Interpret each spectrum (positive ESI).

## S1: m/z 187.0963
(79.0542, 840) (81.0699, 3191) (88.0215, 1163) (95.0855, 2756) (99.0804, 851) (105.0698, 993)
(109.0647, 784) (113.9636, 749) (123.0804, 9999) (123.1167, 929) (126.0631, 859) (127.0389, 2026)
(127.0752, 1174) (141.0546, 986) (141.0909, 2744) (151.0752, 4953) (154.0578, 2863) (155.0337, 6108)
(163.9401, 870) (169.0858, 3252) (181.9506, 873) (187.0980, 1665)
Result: C9H15O4+; most likely C9H14O4 as [M+H]+. No structure assigned. It comes off at 1.6 min.
Peak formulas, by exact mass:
  m/z 79.0542 C6H7+ (C3H8O4 lost)
  m/z 81.0699 C6H9+ (C3H6O4 lost)
  m/z 95.0855 C7H11+ (C2H4O4 lost)
  m/z 99.0804 C6H11O+ (C3H4O3 lost)
  m/z 105.0698 C8H9+ (CH6O4 lost)
  m/z 109.0647 C7H9O+ (C2H6O3 lost)
  m/z 123.0804 C8H11O+ (CH2O2 + H2O lost)
  m/z 127.0389 C6H7O3+ (C3H8O lost)
  m/z 127.0752 C7H11O2+ (C2H4O2 lost)
  m/z 141.0546 C7H9O3+ (C2H6O lost)
  m/z 141.0909 C8H13O2+ (CH2O2 lost)
  m/z 151.0752 C9H11O2+ (2 H2O lost)
  m/z 169.0858 C9H13O3+ (H2O lost)
  m/z 187.0980 C9H15O4+ (precursor)

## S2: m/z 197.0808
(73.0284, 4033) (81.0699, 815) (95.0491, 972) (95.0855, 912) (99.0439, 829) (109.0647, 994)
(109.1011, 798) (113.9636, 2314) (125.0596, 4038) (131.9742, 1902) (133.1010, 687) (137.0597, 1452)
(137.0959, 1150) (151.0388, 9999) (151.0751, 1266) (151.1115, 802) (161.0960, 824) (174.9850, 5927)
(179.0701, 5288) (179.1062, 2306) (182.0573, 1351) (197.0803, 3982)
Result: C10H13O4+; most likely C10H12O4 as [M+H]+. No structure assigned. Class: Organooxygen compounds. It comes off at 1.6 min.
Peak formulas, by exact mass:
  m/z 73.0284 C3H5O2+ (C7H8O2 lost)
  m/z 81.0699 C6H9+ (C4H4O4 lost)
  m/z 95.0491 C6H7O+ (C4H6O3 lost)
  m/z 95.0855 C7H11+ (C3H2O4 lost)
  m/z 99.0439 C5H7O2+ (C5H6O2 lost)
  m/z 109.0647 C7H9O+ (C3H4O3 lost)
  m/z 109.1011 C8H13+ (C2O4 lost)
  m/z 125.0596 C7H9O2+ (C3H4O2 lost)
  m/z 137.0597 C8H9O2+ (C2H4O2 lost)
  m/z 151.0388 C8H7O3+ (C2H6O lost)
  m/z 151.0751 C9H11O2+ (CH2O2 lost)
  m/z 179.0701 C10H11O3+ (H2O lost)
  m/z 182.0573 C9H10O4+•
  m/z 197.0803 C10H13O4+ (precursor)
Chance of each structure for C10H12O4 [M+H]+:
  beta-Hydroxypropiovanillone, COc1cc(C(=O)CCO)ccc1O 0.20
  not listed 0.80

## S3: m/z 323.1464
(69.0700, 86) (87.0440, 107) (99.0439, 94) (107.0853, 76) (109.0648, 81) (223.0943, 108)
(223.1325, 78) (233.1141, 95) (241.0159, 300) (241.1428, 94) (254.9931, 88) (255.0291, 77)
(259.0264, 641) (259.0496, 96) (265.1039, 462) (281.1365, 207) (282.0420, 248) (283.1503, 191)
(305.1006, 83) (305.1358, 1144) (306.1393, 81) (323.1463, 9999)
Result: C15H24NaO6+; most likely C15H24O6 as [M+Na]+. No structure assigned. It comes off at 1.6 min.
Peak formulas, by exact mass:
  m/z 69.0700 C5H9+
  m/z 87.0440 C4H7O2+
  m/z 99.0439 C5H7O2+
  m/z 107.0853 C8H11+
  m/z 109.0648 C7H9O+
  m/z 223.0943 C10H16NaO4+ (C5H8O2 lost)
  m/z 223.1325 C13H19O3+ (C2H5NaO3 lost)
  m/z 233.1141 C12H18NaO3+ (C3H6O3 lost)
  m/z 241.1428 C13H21O4+ (C2H3NaO2 lost)
  m/z 265.1039 C12H18NaO5+ (C3H6O lost)
  m/z 281.1365 C13H22NaO5+ (C2H2O lost)
  m/z 305.1358 C15H22NaO5+ (H2O lost)
  m/z 323.1463 C15H24NaO6+ (precursor)

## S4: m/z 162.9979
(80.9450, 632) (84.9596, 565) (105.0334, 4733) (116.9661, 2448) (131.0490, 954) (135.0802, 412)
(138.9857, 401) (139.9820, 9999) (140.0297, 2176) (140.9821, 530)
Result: No confident match or formula. It comes off at 1.7 min.

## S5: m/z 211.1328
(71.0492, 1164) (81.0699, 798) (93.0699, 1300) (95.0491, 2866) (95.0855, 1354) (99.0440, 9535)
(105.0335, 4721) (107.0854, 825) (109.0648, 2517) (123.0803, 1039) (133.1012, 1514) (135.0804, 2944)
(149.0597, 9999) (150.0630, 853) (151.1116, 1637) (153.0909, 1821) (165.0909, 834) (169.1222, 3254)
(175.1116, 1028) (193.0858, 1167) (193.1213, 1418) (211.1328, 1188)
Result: The ion is C12H19O3+. It comes off at 1.8 min.
Peak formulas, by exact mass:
  m/z 71.0492 C4H7O+ (C8H12O2 lost)
  m/z 81.0699 C6H9+ (C6H10O3 lost)
  m/z 93.0699 C7H9+ (C5H10O3 lost)
  m/z 95.0491 C6H7O+ (C6H12O2 lost)
  m/z 95.0855 C7H11+ (C5H8O3 lost)
  m/z 99.0440 C5H7O2+ (C7H12O lost)
  m/z 105.0335 C7H5O+ (C5H14O2 lost)
  m/z 107.0854 C8H11+ (C4H8O3 lost)
  m/z 109.0648 C7H9O+ (C5H10O2 lost)
  m/z 123.0803 C8H11O+ (C4H8O2 lost)
  m/z 133.1012 C10H13+ (C2H6O3 lost)
  m/z 135.0804 C9H11O+ (C3H8O2 lost)
  m/z 149.0597 C9H9O2+ (C3H10O lost)
  m/z 151.1116 C10H15O+ (C2H4O2 lost)
  m/z 153.0909 C9H13O2+ (C3H6O lost)
  m/z 165.0909 C10H13O2+ (C2H6O lost)
  m/z 169.1222 C10H17O2+ (C2H2O lost)
  m/z 175.1116 C12H15O+ (2 H2O lost)
  m/z 193.1213 C12H17O2+ (H2O lost)
  m/z 211.1328 C12H19O3+ (precursor)

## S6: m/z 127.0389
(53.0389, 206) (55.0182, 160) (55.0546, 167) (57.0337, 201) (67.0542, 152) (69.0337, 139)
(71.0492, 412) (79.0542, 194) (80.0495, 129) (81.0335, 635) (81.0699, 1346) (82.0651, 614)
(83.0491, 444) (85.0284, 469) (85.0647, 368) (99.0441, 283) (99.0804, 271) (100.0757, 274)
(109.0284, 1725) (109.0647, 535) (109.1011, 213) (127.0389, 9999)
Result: The ion is C6H7O3+. It comes off at 1.8 min.
Peak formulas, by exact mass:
  m/z 53.0389 C4H5+ (C2H2O3 lost)
  m/z 55.0182 C3H3O+ (C3H4O2 lost)
  m/z 55.0546 C4H7+ (C2O3 lost)
  m/z 57.0337 C3H5O+ (C3H2O2 lost)
  m/z 69.0337 C4H5O+ (C2H2O2 lost)
  m/z 71.0492 C4H7O+ (C2O2 lost)
  m/z 81.0335 C5H5O+ (CH2O2 lost)
  m/z 83.0491 C5H7O+ (CO2 lost)
  m/z 85.0284 C4H5O2+ (C2H2O lost)
  m/z 99.0441 C5H7O2+ (CO lost)
  m/z 109.0284 C6H5O2+ (H2O lost)
  m/z 127.0389 C6H7O3+ (precursor)

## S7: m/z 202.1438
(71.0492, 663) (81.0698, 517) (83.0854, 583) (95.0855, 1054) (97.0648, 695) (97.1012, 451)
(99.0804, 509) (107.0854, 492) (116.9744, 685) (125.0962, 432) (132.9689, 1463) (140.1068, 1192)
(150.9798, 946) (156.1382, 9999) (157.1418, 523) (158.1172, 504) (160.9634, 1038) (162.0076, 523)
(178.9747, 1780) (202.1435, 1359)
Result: The ion is C10H20NO3+. It comes off at 1.8 min.
Peak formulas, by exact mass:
  m/z 71.0492 C4H7O+ (C6H13NO2 lost)
  m/z 81.0698 C6H9+ (C4H11NO3 lost)
  m/z 83.0854 C6H11+ (C4H9NO3 lost)
  m/z 95.0855 C7H11+ (C3H9NO3 lost)
  m/z 97.0648 C6H9O+ (C4H11NO2 lost)
  m/z 97.1012 C7H13+ (C3H7NO3 lost)
  m/z 99.0804 C6H11O+ (C4H9NO2 lost)
  m/z 107.0854 C8H11+ (C2H9NO3 lost)
  m/z 125.0962 C8H13O+ (C2H7NO2 lost)
  m/z 140.1068 C8H14NO+ (C2H6O2 lost)
  m/z 156.1382 C9H18NO+ (CH2O2 lost)
  m/z 158.1172 C8H16NO2+ (C2H4O lost)
  m/z 202.1435 C10H20NO3+ (precursor)

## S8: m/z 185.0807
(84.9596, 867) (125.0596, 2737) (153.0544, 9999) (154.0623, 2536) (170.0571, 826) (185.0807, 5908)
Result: Putatively 3,4,5-Trimethoxyphenol (C9H12O4, [M+H]+): COc1cc(O)cc(OC)c1OC. It comes off at 1.9 min.
Peak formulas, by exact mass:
  m/z 125.0596 C7H9O2+ (C2H4O2 lost)
  m/z 153.0544 C8H9O3+ (CH4O lost)
  m/z 154.0623 C8H10O3+•
  m/z 185.0807 C9H13O4+ (precursor)

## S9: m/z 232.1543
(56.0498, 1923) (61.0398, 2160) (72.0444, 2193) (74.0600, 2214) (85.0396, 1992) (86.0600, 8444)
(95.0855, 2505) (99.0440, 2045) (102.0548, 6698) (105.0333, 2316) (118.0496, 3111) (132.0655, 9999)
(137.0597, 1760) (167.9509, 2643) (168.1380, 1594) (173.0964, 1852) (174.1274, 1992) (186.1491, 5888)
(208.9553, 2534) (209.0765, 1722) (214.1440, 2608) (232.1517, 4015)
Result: The ion is C11H22NO4+. It comes off at 2.0 min.
Peak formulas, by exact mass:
  m/z 56.0498 C3H6N+ (C8H16O4 lost)
  m/z 72.0444 C3H6NO+ (C8H16O3 lost)
  m/z 74.0600 C3H8NO+ (C8H14O3 lost)
  m/z 86.0600 C4H8NO+ (C7H14O3 lost)
  m/z 95.0855 C7H11+ (C4H11NO4 lost)
  m/z 99.0440 C5H7O2+ (C6H15NO2 lost)
  m/z 102.0548 C4H8NO2+ (C7H14O2 lost)
  m/z 105.0333 C7H5O+ (C4H17NO3 lost)
  m/z 118.0496 C4H8NO3+ (C7H14O lost)
  m/z 132.0655 C5H10NO3+ (C6H12O lost)
  m/z 137.0597 C8H9O2+ (C3H13NO2 lost)
  m/z 168.1380 C10H18NO+ (CH2O2 + H2O lost)
  m/z 186.1491 C10H20NO2+ (CH2O2 lost)
  m/z 214.1440 C11H20NO3+ (H2O lost)
  m/z 232.1517 C11H22NO4+ (precursor)

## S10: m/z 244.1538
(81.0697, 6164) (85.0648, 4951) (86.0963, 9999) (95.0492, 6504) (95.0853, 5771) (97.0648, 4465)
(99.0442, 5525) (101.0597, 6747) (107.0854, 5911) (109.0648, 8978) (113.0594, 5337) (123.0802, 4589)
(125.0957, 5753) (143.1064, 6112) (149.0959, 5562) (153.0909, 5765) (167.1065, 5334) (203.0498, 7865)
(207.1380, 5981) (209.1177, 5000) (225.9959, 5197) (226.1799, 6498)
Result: The ion is C12H22NO4+. It comes off at 2.0 min.
Peak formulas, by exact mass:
  m/z 81.0697 C6H9+ (C6H13NO4 lost)
  m/z 85.0648 C5H9O+ (C7H13NO3 lost)
  m/z 95.0492 C6H7O+ (C6H15NO3 lost)
  m/z 95.0853 C7H11+ (C5H11NO4 lost)
  m/z 97.0648 C6H9O+ (C6H13NO3 lost)
  m/z 99.0442 C5H7O2+ (C7H15NO2 lost)
  m/z 101.0597 C5H9O2+ (C7H13NO2 lost)
  m/z 107.0854 C8H11+ (C4H11NO4 lost)
  m/z 109.0648 C7H9O+ (C5H13NO3 lost)
  m/z 113.0594 C6H9O2+ (C6H13NO2 lost)
  m/z 123.0802 C8H11O+ (C4H11NO3 lost)
  m/z 125.0957 C8H13O+ (C4H9NO3 lost)
  m/z 143.1064 C8H15O2+ (C4H7NO2 lost)
  m/z 149.0959 C10H13O+ (C2H9NO3 lost)
  m/z 153.0909 C9H13O2+ (C3H9NO2 lost)
  m/z 167.1065 C10H15O2+ (C2H7NO2 lost)
  m/z 209.1177 C12H17O3+ (H2O + NH3 lost)

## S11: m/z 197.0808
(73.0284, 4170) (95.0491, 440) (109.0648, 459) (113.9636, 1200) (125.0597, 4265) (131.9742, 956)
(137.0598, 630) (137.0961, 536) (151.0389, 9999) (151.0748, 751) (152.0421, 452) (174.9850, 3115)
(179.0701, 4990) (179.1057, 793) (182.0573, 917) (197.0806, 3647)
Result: The ion is C10H13O4+. It comes off at 2.0 min.
Peak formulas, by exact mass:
  m/z 73.0284 C3H5O2+ (C7H8O2 lost)
  m/z 95.0491 C6H7O+ (C4H6O3 lost)
  m/z 109.0648 C7H9O+ (C3H4O3 lost)
  m/z 125.0597 C7H9O2+ (C3H4O2 lost)
  m/z 137.0598 C8H9O2+ (C2H4O2 lost)
  m/z 151.0389 C8H7O3+ (C2H6O lost)
  m/z 151.0748 C9H11O2+ (CH2O2 lost)
  m/z 179.0701 C10H11O3+ (H2O lost)
  m/z 197.0806 C10H13O4+ (precursor)

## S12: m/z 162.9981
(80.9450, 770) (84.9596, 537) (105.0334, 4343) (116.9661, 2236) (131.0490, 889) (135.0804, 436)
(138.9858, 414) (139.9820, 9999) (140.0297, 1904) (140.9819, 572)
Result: Not annotated. It comes off at 2.0 min.

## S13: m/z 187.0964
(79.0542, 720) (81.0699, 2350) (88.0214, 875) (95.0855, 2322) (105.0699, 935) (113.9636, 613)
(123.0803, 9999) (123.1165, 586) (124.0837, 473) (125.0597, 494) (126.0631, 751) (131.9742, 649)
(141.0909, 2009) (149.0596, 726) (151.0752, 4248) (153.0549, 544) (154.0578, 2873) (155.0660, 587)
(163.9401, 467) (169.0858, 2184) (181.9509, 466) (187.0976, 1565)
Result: The ion is C9H15O4+. It comes off at 2.0 min.
Peak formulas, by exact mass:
  m/z 79.0542 C6H7+ (C3H8O4 lost)
  m/z 81.0699 C6H9+ (C3H6O4 lost)
  m/z 95.0855 C7H11+ (C2H4O4 lost)
  m/z 105.0699 C8H9+ (CH6O4 lost)
  m/z 123.0803 C8H11O+ (CH2O2 + H2O lost)
  m/z 125.0597 C7H9O2+ (C2H6O2 lost)
  m/z 141.0909 C8H13O2+ (CH2O2 lost)
  m/z 151.0752 C9H11O2+ (2 H2O lost)
  m/z 153.0549 C8H9O3+ (CH6O lost)
  m/z 169.0858 C9H13O3+ (H2O lost)
  m/z 187.0976 C9H15O4+ (precursor)

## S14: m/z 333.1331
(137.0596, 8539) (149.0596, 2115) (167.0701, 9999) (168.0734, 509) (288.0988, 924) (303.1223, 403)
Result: The ion is C18H21O6+. It comes off at 2.1 min.
Peak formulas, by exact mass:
  m/z 137.0596 C8H9O2+ (C10H12O4 lost)
  m/z 149.0596 C9H9O2+ (C9H12O4 lost)
  m/z 167.0701 C9H11O3+ (C9H10O3 lost)
  m/z 303.1223 C17H19O5+ (CH2O lost)

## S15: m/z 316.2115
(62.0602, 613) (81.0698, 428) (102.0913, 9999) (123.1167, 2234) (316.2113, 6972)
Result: C16H30NO5+; most likely C16H29NO5 as [M+H]+. No structure assigned. Class: Fatty Acyls. It comes off at 2.1 min.
Peak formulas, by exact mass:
  m/z 62.0602 C2H8NO+
  m/z 81.0698 C6H9+
  m/z 102.0913 C5H12NO+
  m/z 123.1167 C9H15+ (C7H15NO5 lost)
  m/z 316.2113 C16H30NO5+ (precursor)
Chance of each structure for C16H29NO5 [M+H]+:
  COC(=O)CCC(=O)OCCN1C(C)(C)CC(O)CC1(C)C 0.11
  CC1(C)CC(OC(=O)CCCC(=O)O)CC(C)(C)N1CCO (in silico) 0.03
  COC(=O)CCC(=O)OC1CC(C)(C)N(CCO)C(C)(C)C1 (in silico) 0.03
  not listed 0.83

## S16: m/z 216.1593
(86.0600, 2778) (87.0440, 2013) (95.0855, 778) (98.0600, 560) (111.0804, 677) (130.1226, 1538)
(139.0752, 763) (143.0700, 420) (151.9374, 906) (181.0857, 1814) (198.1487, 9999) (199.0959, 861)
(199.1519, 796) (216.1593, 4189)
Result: The ion is C11H22NO3+. It comes off at 2.1 min.
Peak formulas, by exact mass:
  m/z 86.0600 C4H8NO+ (C7H14O2 lost)
  m/z 87.0440 C4H7O2+ (C7H15NO lost)
  m/z 95.0855 C7H11+ (C4H11NO3 lost)
  m/z 98.0600 C5H8NO+ (C6H14O2 lost)
  m/z 111.0804 C7H11O+ (C4H11NO2 lost)
  m/z 130.1226 C7H16NO+ (C4H6O2 lost)
  m/z 139.0752 C8H11O2+ (C3H11NO lost)
  m/z 143.0700 C7H11O3+ (C4H11N lost)
  m/z 198.1487 C11H20NO2+ (H2O lost)
  m/z 216.1593 C11H22NO3+ (precursor)

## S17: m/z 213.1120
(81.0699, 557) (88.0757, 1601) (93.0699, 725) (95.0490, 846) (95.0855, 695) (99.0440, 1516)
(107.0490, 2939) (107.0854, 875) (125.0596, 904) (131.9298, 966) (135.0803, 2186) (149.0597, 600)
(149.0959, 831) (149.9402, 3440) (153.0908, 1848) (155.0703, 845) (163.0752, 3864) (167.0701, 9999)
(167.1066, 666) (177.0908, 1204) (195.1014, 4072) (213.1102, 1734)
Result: The ion is C11H17O4+. It comes off at 2.1 min.
Peak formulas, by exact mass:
  m/z 81.0699 C6H9+ (C5H8O4 lost)
  m/z 93.0699 C7H9+ (C4H8O4 lost)
  m/z 95.0490 C6H7O+ (C5H10O3 lost)
  m/z 95.0855 C7H11+ (C4H6O4 lost)
  m/z 99.0440 C5H7O2+ (C6H10O2 lost)
  m/z 107.0490 C7H7O+ (C4H10O3 lost)
  m/z 107.0854 C8H11+ (C3H6O4 lost)
  m/z 125.0596 C7H9O2+ (C4H8O2 lost)
  m/z 135.0803 C9H11O+ (C2H6O3 lost)
  m/z 149.0597 C9H9O2+ (C2H8O2 lost)
  m/z 149.0959 C10H13O+ (CH2O2 + H2O lost)
  m/z 153.0908 C9H13O2+ (C2H4O2 lost)
  m/z 155.0703 C8H11O3+ (C3H6O lost)
  m/z 163.0752 C10H11O2+ (CH6O2 lost)
  m/z 167.0701 C9H11O3+ (C2H6O lost)
  m/z 167.1066 C10H15O2+ (CH2O2 lost)
  m/z 177.0908 C11H13O2+ (2 H2O lost)
  m/z 195.1014 C11H15O3+ (H2O lost)
  m/z 213.1102 C11H17O4+ (precursor)

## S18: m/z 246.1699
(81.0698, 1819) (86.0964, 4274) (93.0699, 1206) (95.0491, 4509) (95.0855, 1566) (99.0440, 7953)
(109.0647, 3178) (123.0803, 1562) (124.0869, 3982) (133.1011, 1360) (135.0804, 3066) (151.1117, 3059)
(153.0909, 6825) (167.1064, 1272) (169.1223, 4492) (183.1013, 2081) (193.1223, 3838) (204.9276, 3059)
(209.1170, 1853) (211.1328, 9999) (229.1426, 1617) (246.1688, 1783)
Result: The ion is C12H24NO4+. It comes off at 2.2 min.
Peak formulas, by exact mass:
  m/z 81.0698 C6H9+ (C6H15NO4 lost)
  m/z 93.0699 C7H9+ (C5H15NO4 lost)
  m/z 95.0491 C6H7O+ (C6H17NO3 lost)
  m/z 95.0855 C7H11+ (C5H13NO4 lost)
  m/z 99.0440 C5H7O2+ (C7H17NO2 lost)
  m/z 109.0647 C7H9O+ (C5H15NO3 lost)
  m/z 123.0803 C8H11O+ (C4H13NO3 lost)
  m/z 133.1011 C10H13+ (C2H11NO4 lost)
  m/z 135.0804 C9H11O+ (C3H13NO3 lost)
  m/z 151.1117 C10H15O+ (C2H9NO3 lost)
  m/z 153.0909 C9H13O2+ (C3H11NO2 lost)
  m/z 167.1064 C10H15O2+ (C2H9NO2 lost)
  m/z 169.1223 C10H17O2+ (C2H7NO2 lost)
  m/z 183.1013 C10H15O3+ (C2H9NO lost)
  m/z 193.1223 C12H17O2+ (2 H2O + NH3 lost)
  m/z 211.1328 C12H19O3+ (H2O + NH3 lost)
  m/z 229.1426 C12H21O4+ (NH3 lost)
  m/z 246.1688 C12H24NO4+ (precursor)

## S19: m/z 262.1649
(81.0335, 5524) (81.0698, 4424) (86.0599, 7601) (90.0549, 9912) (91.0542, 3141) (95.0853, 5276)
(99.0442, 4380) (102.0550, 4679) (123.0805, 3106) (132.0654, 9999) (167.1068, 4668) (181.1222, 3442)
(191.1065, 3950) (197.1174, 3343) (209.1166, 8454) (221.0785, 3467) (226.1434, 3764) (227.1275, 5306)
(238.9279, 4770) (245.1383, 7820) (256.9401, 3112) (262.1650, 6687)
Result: The ion is C12H24NO5+. It comes off at 2.2 min.
Peak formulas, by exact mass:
  m/z 81.0335 C5H5O+ (C7H19NO4 lost)
  m/z 81.0698 C6H9+ (C6H15NO5 lost)
  m/z 91.0542 C7H7+ (C5H17NO5 lost)
  m/z 95.0853 C7H11+ (C5H13NO5 lost)
  m/z 99.0442 C5H7O2+ (C7H17NO3 lost)
  m/z 123.0805 C8H11O+ (C4H13NO4 lost)
  m/z 167.1068 C10H15O2+ (C2H9NO3 lost)
  m/z 181.1222 C11H17O2+ (CH7NO3 lost)
  m/z 191.1065 C12H15O2+ (H9NO3 lost)
  m/z 197.1174 C11H17O3+ (CH7NO2 lost)
  m/z 209.1166 C12H17O3+ (2 H2O + NH3 lost)
  m/z 226.1434 C12H20NO3+ (2 H2O lost)
  m/z 227.1275 C12H19O4+ (H2O + NH3 lost)
  m/z 245.1383 C12H21O5+ (NH3 lost)
  m/z 262.1650 C12H24NO5+ (precursor)

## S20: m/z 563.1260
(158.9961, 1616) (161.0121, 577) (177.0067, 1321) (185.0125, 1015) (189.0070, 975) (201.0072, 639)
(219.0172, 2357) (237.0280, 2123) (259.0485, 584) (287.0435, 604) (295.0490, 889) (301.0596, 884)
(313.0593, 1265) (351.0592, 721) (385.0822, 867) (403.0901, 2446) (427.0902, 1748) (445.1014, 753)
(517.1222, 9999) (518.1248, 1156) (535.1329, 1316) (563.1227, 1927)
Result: No confident match or formula. It comes off at 2.2 min.

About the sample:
Source given for the study: built environment
Mass spectrometer: Q Exactive
Material: wood surface swab
Method: C18 positive ESI Q Exactive Plus
Setting: teaching building
Extract: 50% ethanol
Surface location: couch_Rarmrest
Data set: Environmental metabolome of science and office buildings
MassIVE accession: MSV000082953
